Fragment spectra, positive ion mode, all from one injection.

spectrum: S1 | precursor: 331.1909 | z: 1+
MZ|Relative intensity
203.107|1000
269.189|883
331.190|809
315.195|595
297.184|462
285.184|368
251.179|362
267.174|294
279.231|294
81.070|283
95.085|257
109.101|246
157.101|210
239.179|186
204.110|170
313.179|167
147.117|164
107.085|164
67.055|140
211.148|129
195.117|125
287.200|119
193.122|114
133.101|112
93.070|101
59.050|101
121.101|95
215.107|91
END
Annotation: The ion is C20H27O4+. (p = 1.00). Observed at 243 s.
Peak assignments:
- 331.190 C20H27O4+ precursor
- 313.179 C20H25O3+
- 287.200 C19H27O2+
- 285.184 C19H25O2+
- 269.189 C19H25O+
- 267.174 C19H23O+
- 251.179 C19H23+
- 239.179 C18H23+
- 215.107 C14H15O2+
- 211.148 C16H19+
- 203.107 C13H15O2+
- 195.117 C15H15+
- 193.122 C12H17O2+
- 157.101 C12H13+
- 147.117 C11H15+
- 133.101 C10H13+
- 121.101 C9H13+
- 109.101 C8H13+
- 107.085 C8H11+
- 95.085 C7H11+
- 93.070 C7H9+
- 81.070 C6H9+
- 67.055 C5H7+
- 59.050 C3H7O+

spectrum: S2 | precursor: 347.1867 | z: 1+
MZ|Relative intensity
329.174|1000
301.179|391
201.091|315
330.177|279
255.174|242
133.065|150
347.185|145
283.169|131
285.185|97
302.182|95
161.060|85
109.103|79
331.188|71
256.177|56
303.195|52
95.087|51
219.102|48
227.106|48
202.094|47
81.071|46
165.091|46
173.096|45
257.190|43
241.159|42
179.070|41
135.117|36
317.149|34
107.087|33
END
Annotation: Likely formula C20H26O5 ([M+H]+, ion C20H27O5+). Class: Prenol lipids. (p = 0.94). Observed at 242 s.
Peak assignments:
- 347.185 C20H27O5+ precursor
- 329.174 C20H25O4+
- 303.195 C19H27O3+
- 301.179 C19H25O3+
- 285.185 C19H25O2+
- 283.169 C19H23O2+
- 257.190 C18H25O+
- 255.174 C18H23O+
- 241.159 C17H21O+
- 227.106 C15H15O2+
- 219.102 C13H15O3+
- 201.091 C13H13O2+
- 179.070 C10H11O3+
- 173.096 C12H13O+
- 165.091 C10H13O2+
- 161.060 C10H9O2+
- 133.065 C9H9O+

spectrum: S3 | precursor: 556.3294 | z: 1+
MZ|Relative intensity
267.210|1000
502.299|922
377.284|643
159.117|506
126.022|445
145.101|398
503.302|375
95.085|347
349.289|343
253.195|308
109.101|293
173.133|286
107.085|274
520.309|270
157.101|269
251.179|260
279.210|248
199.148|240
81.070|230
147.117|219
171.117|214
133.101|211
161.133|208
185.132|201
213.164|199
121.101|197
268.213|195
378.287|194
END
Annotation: Likely formula C29H49NO7S ([M+H]+, ion C29H50NO7S+). Class: Steroids and steroid derivatives. (p = 0.86). Observed at 245 s.
Peak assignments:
- 520.309 C29H46NO5S+
- 502.299 C29H44NO4S+
- 377.284 C27H37O+
- 349.289 C26H37+
- 279.210 C21H27+
- 267.210 C20H27+
- 253.195 C19H25+
- 251.179 C19H23+
- 213.164 C16H21+
- 199.148 C15H19+
- 185.132 C14H17+
- 173.133 C13H17+
- 171.117 C13H15+
- 161.133 C12H17+
- 159.117 C12H15+
- 157.101 C12H13+
- 147.117 C11H15+
- 145.101 C11H13+
- 133.101 C10H13+
- 126.022 C2H8NO3S+
- 121.101 C9H13+
- 109.101 C8H13+
- 107.085 C8H11+
- 95.085 C7H11+
- 81.070 C6H9+

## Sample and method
Source: Mus musculus
Instrument: Q-Exactive
Study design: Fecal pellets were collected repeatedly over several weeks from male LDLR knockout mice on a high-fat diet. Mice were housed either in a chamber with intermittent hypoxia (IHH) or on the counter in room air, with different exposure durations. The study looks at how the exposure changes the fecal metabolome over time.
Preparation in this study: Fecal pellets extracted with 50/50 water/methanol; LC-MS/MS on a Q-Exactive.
Sample metadata: latitude and longitude as deposited: 32.84 N, 117.26 W; time: collection 5; dose: 6 weeks; genotype: LDLR knockout; extract: 50/50 water/methanol; cage: 5; medium: high-fat diet; material: feces; treatment: intermittent hypoxia (IHH); setting: In chamber
Project: Mouse Fecal Metabolites
MassIVE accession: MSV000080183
